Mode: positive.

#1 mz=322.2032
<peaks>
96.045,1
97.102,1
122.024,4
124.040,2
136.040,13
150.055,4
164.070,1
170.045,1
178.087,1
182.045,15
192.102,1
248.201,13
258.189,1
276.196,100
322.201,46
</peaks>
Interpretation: Likely formula C18H27NO4 ([M+H]+, ion C18H28NO4+). Confidence 0.91. Elutes at 62.8 min.
Peaks:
  322.201 precursor
  276.196 C17H26NO2+
  248.201 C16H26NO+
  182.045 C8H8NO4+
  150.055 C8H8NO2+
  136.040 C7H6NO2+
  122.024 C6H4NO2+

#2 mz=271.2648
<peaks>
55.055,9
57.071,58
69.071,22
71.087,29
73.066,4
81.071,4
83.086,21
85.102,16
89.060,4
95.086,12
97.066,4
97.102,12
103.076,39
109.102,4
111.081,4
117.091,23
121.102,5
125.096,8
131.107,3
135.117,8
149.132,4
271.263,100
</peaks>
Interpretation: Likely formula C17H34O2 ([M+H]+, ion C17H35O2+). Likely class: Fatty Acyls. Confidence 0.98. Elutes at 62.8 min.
Candidates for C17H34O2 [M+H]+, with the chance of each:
  Methyl hexadecanoate, CCCCCCCCCCCCCCCC(=O)OC: 38%
  something else: 62%
Peaks:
  271.263 precursor
  149.132 C11H17+
  135.117 C10H15+
  131.107 C7H15O2+
  125.096 C8H13O+
  121.102 C9H13+
  117.091 C6H13O2+
  111.081 C7H11O+
  109.102 C8H13+
  103.076 C5H11O2+
  97.102 C7H13+
  97.066 C6H9O+
  95.086 C7H11+
  85.102 C6H13+
  83.086 C6H11+
  81.071 C6H9+
  73.066 C4H9O+
  71.087 C5H11+
  69.071 C5H9+
  57.071 C4H9+
  55.055 C4H7+

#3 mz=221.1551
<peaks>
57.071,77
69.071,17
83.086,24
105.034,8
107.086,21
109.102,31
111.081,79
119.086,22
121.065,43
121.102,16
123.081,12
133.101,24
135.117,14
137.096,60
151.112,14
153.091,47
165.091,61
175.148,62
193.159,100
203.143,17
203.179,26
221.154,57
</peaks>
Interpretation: The ion is C14H21O2+. Confidence 1.00. Elutes at 62.7 min.
Peaks:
  221.154 precursor
  203.143 C14H19O+
  193.159 C13H21O+
  175.148 C13H19+
  165.091 C10H13O2+
  153.091 C9H13O2+
  151.112 C10H15O+
  137.096 C9H13O+
  135.117 C10H15+
  133.101 C10H13+
  123.081 C8H11O+
  121.102 C9H13+
  121.065 C8H9O+
  119.086 C9H11+
  111.081 C7H11O+
  109.102 C8H13+
  107.086 C8H11+
  105.034 C7H5O+
  83.086 C6H11+
  69.071 C5H9+
  57.071 C4H9+

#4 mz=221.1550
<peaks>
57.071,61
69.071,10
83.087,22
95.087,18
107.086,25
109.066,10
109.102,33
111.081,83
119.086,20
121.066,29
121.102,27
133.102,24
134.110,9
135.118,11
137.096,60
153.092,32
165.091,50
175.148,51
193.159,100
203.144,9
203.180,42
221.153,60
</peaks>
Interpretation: The ion is C14H21O2+. Confidence 1.00. Elutes at 62.8 min.
Peaks:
  221.153 precursor
  203.144 C14H19O+
  193.159 C13H21O+
  175.148 C13H19+
  165.091 C10H13O2+
  153.092 C9H13O2+
  137.096 C9H13O+
  135.118 C10H15+
  133.102 C10H13+
  121.102 C9H13+
  121.066 C8H9O+
  119.086 C9H11+
  111.081 C7H11O+
  109.102 C8H13+
  109.066 C7H9O+
  107.086 C8H11+
  95.087 C7H11+
  83.087 C6H11+
  69.071 C5H9+
  57.071 C4H9+

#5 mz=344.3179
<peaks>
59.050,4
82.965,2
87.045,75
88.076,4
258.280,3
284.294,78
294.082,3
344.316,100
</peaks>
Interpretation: Likely formula C20H41NO3 ([M+H]+, ion C20H42NO3+). Confidence 0.90. Elutes at 62.9 min.
Candidates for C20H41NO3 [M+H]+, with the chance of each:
  CCCCCCCCCCCCCCN(CCO)CCOC(C)=O (in silico): 19%
  something else: 81%
Peaks:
  344.316 precursor
  284.294 C18H38NO+
  88.076 C4H10NO+
  87.045 C4H7O2+
  59.050 C3H7O+

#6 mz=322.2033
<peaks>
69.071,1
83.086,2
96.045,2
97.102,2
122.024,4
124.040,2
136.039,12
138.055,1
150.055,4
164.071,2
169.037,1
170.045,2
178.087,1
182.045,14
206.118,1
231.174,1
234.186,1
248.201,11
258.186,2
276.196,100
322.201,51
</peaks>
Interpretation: Likely formula C18H27NO4 ([M+H]+, ion C18H28NO4+). Confidence 0.90. Elutes at 62.9 min.
Peaks:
  322.201 precursor
  276.196 C17H26NO2+
  248.201 C16H26NO+
  182.045 C8H8NO4+
  150.055 C8H8NO2+
  136.039 C7H6NO2+
  122.024 C6H4NO2+

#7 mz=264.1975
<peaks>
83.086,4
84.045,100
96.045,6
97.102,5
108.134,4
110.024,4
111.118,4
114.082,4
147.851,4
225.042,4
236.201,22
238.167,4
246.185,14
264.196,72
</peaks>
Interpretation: Likely formula C16H25NO2 ([M+H]+, ion C16H26NO2+). Confidence 0.72. Elutes at 62.8 min.
Candidates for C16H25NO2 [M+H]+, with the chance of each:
  4-(2-cyclohexylethyl)-1-prop-2-enylpiperidine-2,6-dione, C=CCN1C(=O)CC(CCC2CCCCC2)CC1=O: 5%
  CC(=NC1CCCCC1)C1=C(O)CC(C)(C)CC1=O: 5%
  something else: 90%
Peaks:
  264.196 precursor
  246.185 C16H24NO+
  236.201 C15H26NO+
  110.024 C5H4NO2+
  97.102 C7H13+
  96.045 C5H6NO+
  84.045 C4H6NO+
  83.086 C6H11+

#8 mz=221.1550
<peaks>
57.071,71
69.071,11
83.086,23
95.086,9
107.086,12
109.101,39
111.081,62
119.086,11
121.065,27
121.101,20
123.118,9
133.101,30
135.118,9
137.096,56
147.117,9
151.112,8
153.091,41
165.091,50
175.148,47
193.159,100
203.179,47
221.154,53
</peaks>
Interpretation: The ion is C14H21O2+. Confidence 1.00. Elutes at 62.8 min.
Peaks:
  221.154 precursor
  193.159 C13H21O+
  175.148 C13H19+
  165.091 C10H13O2+
  153.091 C9H13O2+
  151.112 C10H15O+
  147.117 C11H15+
  137.096 C9H13O+
  135.118 C10H15+
  133.101 C10H13+
  123.118 C9H15+
  121.101 C9H13+
  121.065 C8H9O+
  119.086 C9H11+
  111.081 C7H11O+
  109.101 C8H13+
  107.086 C8H11+
  95.086 C7H11+
  83.086 C6H11+
  69.071 C5H9+
  57.071 C4H9+

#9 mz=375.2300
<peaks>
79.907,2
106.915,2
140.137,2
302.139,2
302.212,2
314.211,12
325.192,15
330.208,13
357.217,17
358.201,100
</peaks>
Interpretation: Likely formula C21H30N2O4 ([M+H]+, ion C21H31N2O4+). Confidence 0.76. Elutes at 62.7 min.
Peaks:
  358.201 C21H28NO4+
  357.217 C21H29N2O3+
  330.208 C20H28NO3+
  325.192 C20H25N2O2+
  314.211 C20H28NO2+

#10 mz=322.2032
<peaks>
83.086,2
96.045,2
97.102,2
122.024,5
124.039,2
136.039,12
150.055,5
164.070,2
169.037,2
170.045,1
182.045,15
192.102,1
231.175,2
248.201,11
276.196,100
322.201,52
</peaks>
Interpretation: Likely formula C18H27NO4 ([M+H]+, ion C18H28NO4+). Confidence 0.91. Elutes at 62.9 min.
Peaks:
  322.201 precursor
  276.196 C17H26NO2+
  248.201 C16H26NO+
  182.045 C8H8NO4+
  150.055 C8H8NO2+
  136.039 C7H6NO2+
  122.024 C6H4NO2+

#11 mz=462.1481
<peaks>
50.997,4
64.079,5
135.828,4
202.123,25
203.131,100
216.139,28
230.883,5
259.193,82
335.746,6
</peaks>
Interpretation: Not annotated. Elutes at 62.9 min.

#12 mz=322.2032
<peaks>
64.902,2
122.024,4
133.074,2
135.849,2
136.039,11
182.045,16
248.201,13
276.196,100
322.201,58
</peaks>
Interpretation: Likely formula C18H27NO4 ([M+H]+, ion C18H28NO4+). Confidence 0.91. Elutes at 62.8 min.
Peaks:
  322.201 precursor
  276.196 C17H26NO2+
  248.201 C16H26NO+
  182.045 C8H8NO4+
  136.039 C7H6NO2+

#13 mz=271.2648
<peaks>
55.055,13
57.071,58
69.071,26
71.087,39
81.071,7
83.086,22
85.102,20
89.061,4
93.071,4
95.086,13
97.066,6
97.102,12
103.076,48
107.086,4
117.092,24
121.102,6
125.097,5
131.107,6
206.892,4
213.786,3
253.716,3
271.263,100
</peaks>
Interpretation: Likely formula C17H34O2 ([M+H]+, ion C17H35O2+). Likely class: Fatty Acyls. Confidence 0.97. Elutes at 62.9 min.
Candidates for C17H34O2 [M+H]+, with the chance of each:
  Methyl hexadecanoate, CCCCCCCCCCCCCCCC(=O)OC: 38%
  something else: 62%
Peaks:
  271.263 precursor
  131.107 C7H15O2+
  125.097 C8H13O+
  121.102 C9H13+
  117.092 C6H13O2+
  107.086 C8H11+
  103.076 C5H11O2+
  97.102 C7H13+
  97.066 C6H9O+
  95.086 C7H11+
  93.071 C7H9+
  85.102 C6H13+
  83.086 C6H11+
  81.071 C6H9+
  71.087 C5H11+
  69.071 C5H9+
  57.071 C4H9+
  55.055 C4H7+

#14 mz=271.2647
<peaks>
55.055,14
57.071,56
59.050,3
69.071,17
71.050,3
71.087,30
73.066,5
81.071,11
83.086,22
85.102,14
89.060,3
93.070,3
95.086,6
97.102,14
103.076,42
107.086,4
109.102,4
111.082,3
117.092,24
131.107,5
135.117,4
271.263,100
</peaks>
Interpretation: Likely formula C17H34O2 ([M+H]+, ion C17H35O2+). Likely class: Fatty Acyls. Confidence 0.97. Elutes at 62.9 min.
Candidates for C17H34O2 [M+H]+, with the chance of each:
  Methyl hexadecanoate, CCCCCCCCCCCCCCCC(=O)OC: 38%
  something else: 62%
Peaks:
  271.263 precursor
  135.117 C10H15+
  131.107 C7H15O2+
  117.092 C6H13O2+
  111.082 C7H11O+
  109.102 C8H13+
  107.086 C8H11+
  103.076 C5H11O2+
  97.102 C7H13+
  95.086 C7H11+
  93.070 C7H9+
  85.102 C6H13+
  83.086 C6H11+
  81.071 C6H9+
  73.066 C4H9O+
  71.087 C5H11+
  71.050 C4H7O+
  69.071 C5H9+
  59.050 C3H7O+
  57.071 C4H9+
  55.055 C4H7+

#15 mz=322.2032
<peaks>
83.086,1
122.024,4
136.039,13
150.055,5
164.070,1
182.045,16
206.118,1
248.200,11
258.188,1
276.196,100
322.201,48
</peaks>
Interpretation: Likely formula C18H27NO4 ([M+H]+, ion C18H28NO4+). Confidence 0.91. Elutes at 62.9 min.
Peaks:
  322.201 precursor
  276.196 C17H26NO2+
  248.200 C16H26NO+
  182.045 C8H8NO4+
  150.055 C8H8NO2+
  136.039 C7H6NO2+
  122.024 C6H4NO2+

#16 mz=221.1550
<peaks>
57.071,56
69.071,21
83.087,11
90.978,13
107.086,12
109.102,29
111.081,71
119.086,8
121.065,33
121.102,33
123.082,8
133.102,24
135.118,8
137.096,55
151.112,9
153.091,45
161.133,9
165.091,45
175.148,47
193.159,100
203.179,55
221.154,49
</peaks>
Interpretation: The ion is C14H21O2+. Confidence 1.00. Elutes at 62.8 min.
Peaks:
  221.154 precursor
  193.159 C13H21O+
  175.148 C13H19+
  165.091 C10H13O2+
  161.133 C12H17+
  153.091 C9H13O2+
  151.112 C10H15O+
  137.096 C9H13O+
  135.118 C10H15+
  133.102 C10H13+
  123.082 C8H11O+
  121.102 C9H13+
  121.065 C8H9O+
  119.086 C9H11+
  111.081 C7H11O+
  109.102 C8H13+
  107.086 C8H11+
  83.087 C6H11+
  69.071 C5H9+
  57.071 C4H9+

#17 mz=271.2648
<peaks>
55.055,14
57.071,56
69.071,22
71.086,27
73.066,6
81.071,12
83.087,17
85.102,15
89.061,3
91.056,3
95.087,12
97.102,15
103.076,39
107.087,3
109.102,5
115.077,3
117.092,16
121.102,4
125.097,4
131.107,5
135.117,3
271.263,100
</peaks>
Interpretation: Likely formula C17H34O2 ([M+H]+, ion C17H35O2+). Likely class: Fatty Acyls. Confidence 0.98. Elutes at 62.8 min.
Candidates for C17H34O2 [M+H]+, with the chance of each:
  Methyl hexadecanoate, CCCCCCCCCCCCCCCC(=O)OC: 38%
  something else: 62%
Peaks:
  271.263 precursor
  135.117 C10H15+
  131.107 C7H15O2+
  125.097 C8H13O+
  121.102 C9H13+
  117.092 C6H13O2+
  109.102 C8H13+
  107.087 C8H11+
  103.076 C5H11O2+
  97.102 C7H13+
  95.087 C7H11+
  85.102 C6H13+
  81.071 C6H9+
  71.086 C5H11+
  69.071 C5H9+
  57.071 C4H9+

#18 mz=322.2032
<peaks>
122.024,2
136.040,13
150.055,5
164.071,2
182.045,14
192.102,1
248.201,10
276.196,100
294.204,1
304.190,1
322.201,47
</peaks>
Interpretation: Likely formula C18H27NO4 ([M+H]+, ion C18H28NO4+). Confidence 0.91. Elutes at 62.8 min.
Peaks:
  322.201 precursor
  276.196 C17H26NO2+
  248.201 C16H26NO+
  182.045 C8H8NO4+
  150.055 C8H8NO2+
  136.040 C7H6NO2+

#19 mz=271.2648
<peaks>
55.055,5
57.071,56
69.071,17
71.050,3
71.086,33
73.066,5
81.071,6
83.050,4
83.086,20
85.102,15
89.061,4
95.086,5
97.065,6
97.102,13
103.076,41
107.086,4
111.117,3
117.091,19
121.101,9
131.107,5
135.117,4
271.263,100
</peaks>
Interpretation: Likely formula C17H34O2 ([M+H]+, ion C17H35O2+). Likely class: Fatty Acyls. Confidence 0.98. Elutes at 62.8 min.
Candidates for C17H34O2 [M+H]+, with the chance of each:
  Methyl hexadecanoate, CCCCCCCCCCCCCCCC(=O)OC: 38%
  something else: 62%
Peaks:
  271.263 precursor
  135.117 C10H15+
  131.107 C7H15O2+
  121.101 C9H13+
  117.091 C6H13O2+
  111.117 C8H15+
  107.086 C8H11+
  103.076 C5H11O2+
  97.102 C7H13+
  97.065 C6H9O+
  95.086 C7H11+
  85.102 C6H13+
  83.086 C6H11+
  83.050 C5H7O+
  81.071 C6H9+
  73.066 C4H9O+
  71.086 C5H11+
  71.050 C4H7O+
  69.071 C5H9+
  57.071 C4H9+
  55.055 C4H7+

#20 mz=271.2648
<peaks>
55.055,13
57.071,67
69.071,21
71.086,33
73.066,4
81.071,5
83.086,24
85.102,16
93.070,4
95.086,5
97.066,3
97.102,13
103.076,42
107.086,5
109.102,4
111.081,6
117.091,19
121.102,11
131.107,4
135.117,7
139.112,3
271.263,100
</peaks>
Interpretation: Likely formula C17H34O2 ([M+H]+, ion C17H35O2+). Likely class: Fatty Acyls. Confidence 0.98. Elutes at 62.9 min.
Candidates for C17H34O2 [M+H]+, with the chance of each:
  Methyl hexadecanoate, CCCCCCCCCCCCCCCC(=O)OC: 38%
  something else: 62%
Peaks:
  271.263 precursor
  139.112 C9H15O+
  135.117 C10H15+
  131.107 C7H15O2+
  121.102 C9H13+
  117.091 C6H13O2+
  111.081 C7H11O+
  109.102 C8H13+
  107.086 C8H11+
  103.076 C5H11O2+
  97.102 C7H13+
  97.066 C6H9O+
  95.086 C7H11+
  93.070 C7H9+
  85.102 C6H13+
  83.086 C6H11+
  81.071 C6H9+
  73.066 C4H9O+
  71.086 C5H11+
  69.071 C5H9+
  57.071 C4H9+
  55.055 C4H7+

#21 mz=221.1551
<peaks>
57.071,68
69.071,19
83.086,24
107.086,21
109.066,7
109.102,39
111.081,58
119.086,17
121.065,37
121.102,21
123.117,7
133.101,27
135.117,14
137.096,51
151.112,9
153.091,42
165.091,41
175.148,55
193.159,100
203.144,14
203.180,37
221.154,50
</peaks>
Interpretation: The ion is C14H21O2+. Confidence 1.00. Elutes at 62.8 min.
Peaks:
  221.154 precursor
  203.144 C14H19O+
  193.159 C13H21O+
  175.148 C13H19+
  165.091 C10H13O2+
  153.091 C9H13O2+
  151.112 C10H15O+
  137.096 C9H13O+
  135.117 C10H15+
  133.101 C10H13+
  123.117 C9H15+
  121.102 C9H13+
  121.065 C8H9O+
  119.086 C9H11+
  111.081 C7H11O+
  109.102 C8H13+
  109.066 C7H9O+
  107.086 C8H11+
  83.086 C6H11+
  69.071 C5H9+
  57.071 C4H9+

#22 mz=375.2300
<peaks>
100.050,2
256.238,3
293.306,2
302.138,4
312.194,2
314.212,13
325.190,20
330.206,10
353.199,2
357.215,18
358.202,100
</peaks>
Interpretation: The ion is C21H31N2O4+. Confidence 0.90. Elutes at 62.8 min.
Peaks:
  358.202 C21H28NO4+
  330.206 C20H28NO3+
  325.190 C20H25N2O2+
  314.212 C20H28NO2+

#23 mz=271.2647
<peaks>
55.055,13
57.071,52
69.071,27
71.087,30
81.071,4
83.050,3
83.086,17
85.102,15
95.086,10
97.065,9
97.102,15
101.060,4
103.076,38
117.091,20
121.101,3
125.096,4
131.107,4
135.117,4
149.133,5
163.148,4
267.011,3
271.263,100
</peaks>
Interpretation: Likely formula C17H34O2 ([M+H]+, ion C17H35O2+). Likely class: Fatty Acyls. Confidence 0.98. Elutes at 62.8 min.
Candidates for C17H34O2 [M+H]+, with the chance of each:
  Methyl hexadecanoate, CCCCCCCCCCCCCCCC(=O)OC: 38%
  something else: 62%
Peaks:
  271.263 precursor
  149.133 C11H17+
  135.117 C10H15+
  131.107 C7H15O2+
  125.096 C8H13O+
  121.101 C9H13+
  117.091 C6H13O2+
  103.076 C5H11O2+
  101.060 C5H9O2+
  97.102 C7H13+
  97.065 C6H9O+
  95.086 C7H11+
  85.102 C6H13+
  83.086 C6H11+
  83.050 C5H7O+
  81.071 C6H9+
  71.087 C5H11+
  69.071 C5H9+
  57.071 C4H9+
  55.055 C4H7+

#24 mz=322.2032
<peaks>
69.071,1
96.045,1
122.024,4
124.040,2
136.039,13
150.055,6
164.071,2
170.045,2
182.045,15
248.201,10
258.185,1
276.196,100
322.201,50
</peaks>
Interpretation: Likely formula C18H27NO4 ([M+H]+, ion C18H28NO4+). Confidence 0.91. Elutes at 62.9 min.
Peaks:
  322.201 precursor
  276.196 C17H26NO2+
  248.201 C16H26NO+
  182.045 C8H8NO4+
  150.055 C8H8NO2+
  136.039 C7H6NO2+

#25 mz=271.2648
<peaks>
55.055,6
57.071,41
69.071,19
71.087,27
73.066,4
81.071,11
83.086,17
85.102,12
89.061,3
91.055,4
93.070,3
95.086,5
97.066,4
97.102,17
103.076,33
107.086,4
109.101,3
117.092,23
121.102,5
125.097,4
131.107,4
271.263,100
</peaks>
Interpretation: Likely formula C17H34O2 ([M+H]+, ion C17H35O2+). Likely class: Fatty Acyls. Confidence 0.98. Elutes at 62.9 min.
Candidates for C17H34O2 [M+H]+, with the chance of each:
  Methyl hexadecanoate, CCCCCCCCCCCCCCCC(=O)OC: 38%
  something else: 62%
Peaks:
  271.263 precursor
  131.107 C7H15O2+
  125.097 C8H13O+
  121.102 C9H13+
  117.092 C6H13O2+
  109.101 C8H13+
  107.086 C8H11+
  103.076 C5H11O2+
  97.102 C7H13+
  97.066 C6H9O+
  95.086 C7H11+
  93.070 C7H9+
  85.102 C6H13+
  83.086 C6H11+
  81.071 C6H9+
  73.066 C4H9O+
  71.087 C5H11+
  69.071 C5H9+
  57.071 C4H9+
  55.055 C4H7+

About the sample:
Source: Streptomyces coelicolor
Acquired on: Diones UltiMate 3000
Preparation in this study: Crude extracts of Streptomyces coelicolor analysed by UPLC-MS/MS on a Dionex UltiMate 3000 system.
Title: Streptomyces data August 2019
Keywords: Streptomyces
MassIVE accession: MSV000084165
